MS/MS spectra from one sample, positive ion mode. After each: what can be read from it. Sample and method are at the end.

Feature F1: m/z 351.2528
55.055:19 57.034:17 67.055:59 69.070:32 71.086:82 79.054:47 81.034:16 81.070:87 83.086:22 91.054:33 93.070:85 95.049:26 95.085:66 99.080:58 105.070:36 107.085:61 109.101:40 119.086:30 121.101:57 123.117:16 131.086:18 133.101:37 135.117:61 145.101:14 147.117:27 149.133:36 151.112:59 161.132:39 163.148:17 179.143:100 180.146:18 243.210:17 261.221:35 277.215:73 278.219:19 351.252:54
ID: The ion is C21H35O4+. RT = 5.0 min.
Peaks:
351.252 = C21H35O4+ precursor
277.215 = C18H29O2+ loss of C3H6O2
261.221 = C18H29O+ loss of C3H6O3
243.210 = C18H27+
179.143 = C12H19O+
163.148 = C12H19+
161.132 = C12H17+
151.112 = C10H15O+
149.133 = C11H17+
147.117 = C11H15+
145.101 = C11H13+
135.117 = C10H15+
133.101 = C10H13+
131.086 = C10H11+
123.117 = C9H15+
121.101 = C9H13+
119.086 = C9H11+
109.101 = C8H13+
107.085 = C8H11+
105.070 = C8H9+
99.080 = C6H11O+
95.085 = C7H11+
95.049 = C6H7O+
93.070 = C7H9+
91.054 = C7H7+
83.086 = C6H11+
81.070 = C6H9+
81.034 = C5H5O+
79.054 = C6H7+
71.086 = C5H11+
69.070 = C5H9+
67.055 = C5H7+
57.034 = C3H5O+
55.055 = C4H7+

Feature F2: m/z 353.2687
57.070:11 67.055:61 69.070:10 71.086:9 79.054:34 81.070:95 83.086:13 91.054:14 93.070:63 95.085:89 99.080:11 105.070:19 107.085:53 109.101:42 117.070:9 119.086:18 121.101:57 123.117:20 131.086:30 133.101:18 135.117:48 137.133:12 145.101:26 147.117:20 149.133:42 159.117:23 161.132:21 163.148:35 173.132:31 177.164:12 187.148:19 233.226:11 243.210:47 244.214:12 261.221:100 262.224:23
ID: The ion is C21H37O4+. Likely class: Fatty Acyls. RT = 5.0 min.
Peaks:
261.221 = C18H29O+ loss of C3H8O3
243.210 = C18H27+
233.226 = C17H29+
187.148 = C14H19+
177.164 = C13H21+
173.132 = C13H17+
163.148 = C12H19+
161.132 = C12H17+
159.117 = C12H15+
149.133 = C11H17+
147.117 = C11H15+
145.101 = C11H13+
137.133 = C10H17+
135.117 = C10H15+
133.101 = C10H13+
131.086 = C10H11+
123.117 = C9H15+
121.101 = C9H13+
119.086 = C9H11+
117.070 = C9H9+
109.101 = C8H13+
107.085 = C8H11+
105.070 = C8H9+
99.080 = C6H11O+
95.085 = C7H11+
93.070 = C7H9+
91.054 = C7H7+
83.086 = C6H11+
81.070 = C6H9+
79.054 = C6H7+
71.086 = C5H11+
69.070 = C5H9+
67.055 = C5H7+
57.070 = C4H9+

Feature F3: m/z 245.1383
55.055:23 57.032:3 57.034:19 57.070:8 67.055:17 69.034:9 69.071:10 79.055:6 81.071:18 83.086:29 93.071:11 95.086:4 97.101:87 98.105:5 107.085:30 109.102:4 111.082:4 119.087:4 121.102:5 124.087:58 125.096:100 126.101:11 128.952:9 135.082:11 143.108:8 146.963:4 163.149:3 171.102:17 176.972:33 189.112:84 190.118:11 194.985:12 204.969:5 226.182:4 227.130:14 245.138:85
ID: The ion is C12H21O5+. RT = 5.0 min.
Peaks:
245.138 = C12H21O5+ precursor
189.112 = C9H17O4+ loss of C3H4O
171.102 = C9H15O3+ loss of C3H6O2
143.108 = C8H15O2+
121.102 = C9H13+
107.085 = C8H11+
97.101 = C7H13+
95.086 = C7H11+
93.071 = C7H9+
83.086 = C6H11+
81.071 = C6H9+
79.055 = C6H7+
69.071 = C5H9+
69.034 = C4H5O+
67.055 = C5H7+
57.070 = C4H9+
57.034 = C3H5O+
55.055 = C4H7+

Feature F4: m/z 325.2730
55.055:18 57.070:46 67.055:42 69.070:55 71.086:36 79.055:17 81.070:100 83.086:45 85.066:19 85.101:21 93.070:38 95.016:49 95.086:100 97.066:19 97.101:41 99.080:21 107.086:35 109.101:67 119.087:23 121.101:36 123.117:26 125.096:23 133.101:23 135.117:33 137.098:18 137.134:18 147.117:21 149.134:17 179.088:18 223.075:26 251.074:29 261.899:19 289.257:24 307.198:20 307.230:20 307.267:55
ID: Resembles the [M+H]+ spectrum of FA 18:2;O (m/z 297.2424); the precursor differs by +C2H4. Ion C20H37O3+, neutral C20H36O3. Probably C2H4 more (chain two carbons longer, or two methyls); the site is not known. Treat the relationship as a lead only. RT = 5.1 min.
Peaks:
147.117 = C11H15+
135.117 = C10H15+
133.101 = C10H13+
123.117 = C9H15+
121.101 = C9H13+
109.101 = C8H13+
107.086 = C8H11+
99.080 = C6H11O+
97.101 = C7H13+
97.066 = C6H9O+
95.086 = C7H11+
93.070 = C7H9+
85.101 = C6H13+
85.066 = C5H9O+
83.086 = C6H11+
81.070 = C6H9+
79.055 = C6H7+
71.086 = C5H11+
69.070 = C5H9+
67.055 = C5H7+
57.070 = C4H9+
55.055 = C4H7+

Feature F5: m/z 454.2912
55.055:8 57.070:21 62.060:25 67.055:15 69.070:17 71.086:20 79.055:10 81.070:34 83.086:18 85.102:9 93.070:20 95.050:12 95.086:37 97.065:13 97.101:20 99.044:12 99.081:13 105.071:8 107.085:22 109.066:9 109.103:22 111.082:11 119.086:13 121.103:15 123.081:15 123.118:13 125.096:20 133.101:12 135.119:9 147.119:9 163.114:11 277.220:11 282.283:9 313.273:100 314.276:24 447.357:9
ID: LPE 16:0, C21H44NO7P, [M+H]+; lysophosphatidylethanolamine by its class-specific fragments. Branching and the place of the chain on the backbone are not determined. RT = 5.1 min.
Peaks:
313.273 = C19H37O3+
133.101 = C10H13+
119.086 = C9H11+
111.082 = C7H11O+
109.066 = C7H9O+
107.085 = C8H11+
105.071 = C8H9+
99.081 = C6H11O+
99.044 = C5H7O2+
97.101 = C7H13+
97.065 = C6H9O+
95.086 = C7H11+
95.050 = C6H7O+
93.070 = C7H9+
85.102 = C6H13+
83.086 = C6H11+
81.070 = C6H9+
79.055 = C6H7+
71.086 = C5H11+
69.070 = C5H9+
67.055 = C5H7+
62.060 = C2H8NO+
57.070 = C4H9+
55.055 = C4H7+

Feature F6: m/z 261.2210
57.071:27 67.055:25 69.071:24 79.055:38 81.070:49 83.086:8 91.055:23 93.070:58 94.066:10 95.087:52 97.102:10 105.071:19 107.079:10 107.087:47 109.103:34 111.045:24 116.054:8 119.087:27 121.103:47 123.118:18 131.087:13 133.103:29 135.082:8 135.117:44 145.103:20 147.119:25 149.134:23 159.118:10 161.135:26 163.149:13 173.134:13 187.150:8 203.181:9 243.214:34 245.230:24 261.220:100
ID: The ion is C18H29O+. RT = 5.0 min.
Peaks:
261.220 = C18H29O+ precursor
173.134 = C13H17+ loss of C5H12O
163.149 = C12H19+ loss of C6H10O
135.117 = C10H15+
135.082 = C9H11O+
123.118 = C9H15+
107.087 = C8H11+
105.071 = C8H9+
97.102 = C7H13+
95.087 = C7H11+
93.070 = C7H9+
91.055 = C7H7+
83.086 = C6H11+
81.070 = C6H9+
79.055 = C6H7+
69.071 = C5H9+
67.055 = C5H7+
57.071 = C4H9+

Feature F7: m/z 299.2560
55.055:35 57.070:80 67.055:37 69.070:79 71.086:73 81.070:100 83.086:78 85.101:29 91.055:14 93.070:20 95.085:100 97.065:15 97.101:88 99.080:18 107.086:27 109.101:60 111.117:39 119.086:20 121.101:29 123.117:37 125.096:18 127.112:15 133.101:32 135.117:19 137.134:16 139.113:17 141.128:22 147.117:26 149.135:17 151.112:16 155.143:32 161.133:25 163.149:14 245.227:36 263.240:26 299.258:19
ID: The ion is C18H35O3+. RT = 4.9 min.
Peaks:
299.258 = C18H35O3+ precursor
245.227 = C18H29+ loss of 3 H2O
163.149 = C12H19+
161.133 = C12H17+
155.143 = C10H19O+
151.112 = C10H15O+
147.117 = C11H15+
141.128 = C9H17O+
135.117 = C10H15+
133.101 = C10H13+
127.112 = C8H15O+
123.117 = C9H15+
121.101 = C9H13+
119.086 = C9H11+
111.117 = C8H15+
109.101 = C8H13+
107.086 = C8H11+
99.080 = C6H11O+
97.101 = C7H13+
97.065 = C6H9O+
95.085 = C7H11+
93.070 = C7H9+
91.055 = C7H7+
85.101 = C6H13+
83.086 = C6H11+
81.070 = C6H9+
71.086 = C5H11+
69.070 = C5H9+
67.055 = C5H7+
57.070 = C4H9+
55.055 = C4H7+

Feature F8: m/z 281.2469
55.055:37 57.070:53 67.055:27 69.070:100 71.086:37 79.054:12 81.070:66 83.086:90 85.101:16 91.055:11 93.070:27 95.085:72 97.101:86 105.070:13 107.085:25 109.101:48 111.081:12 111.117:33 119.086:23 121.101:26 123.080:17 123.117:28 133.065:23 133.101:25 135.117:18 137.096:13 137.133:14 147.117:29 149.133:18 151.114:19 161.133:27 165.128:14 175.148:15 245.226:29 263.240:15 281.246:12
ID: The ion is C18H33O2+. RT = 5.0 min.
Peaks:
281.246 = C18H33O2+ precursor
245.226 = C18H29+ loss of 2 H2O
165.128 = C11H17O+
149.133 = C11H17+
147.117 = C11H15+
137.133 = C10H17+
137.096 = C9H13O+
135.117 = C10H15+
133.101 = C10H13+
123.117 = C9H15+
121.101 = C9H13+
119.086 = C9H11+
111.117 = C8H15+
111.081 = C7H11O+
109.101 = C8H13+
107.085 = C8H11+
105.070 = C8H9+
97.101 = C7H13+
95.085 = C7H11+
93.070 = C7H9+
91.055 = C7H7+
85.101 = C6H13+
83.086 = C6H11+
81.070 = C6H9+
79.054 = C6H7+
71.086 = C5H11+
69.070 = C5H9+
67.055 = C5H7+
57.070 = C4H9+
55.055 = C4H7+

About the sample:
Organism or sample type: Homo sapiens
Mass spectrometer: Q Exactive
Preparation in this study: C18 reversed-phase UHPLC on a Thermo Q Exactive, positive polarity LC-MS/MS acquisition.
Method: C18 RP-UHPLC, positive mode, Q Exactive
Material: feces
Study: ONR HumanStudy
Keywords: Sleep
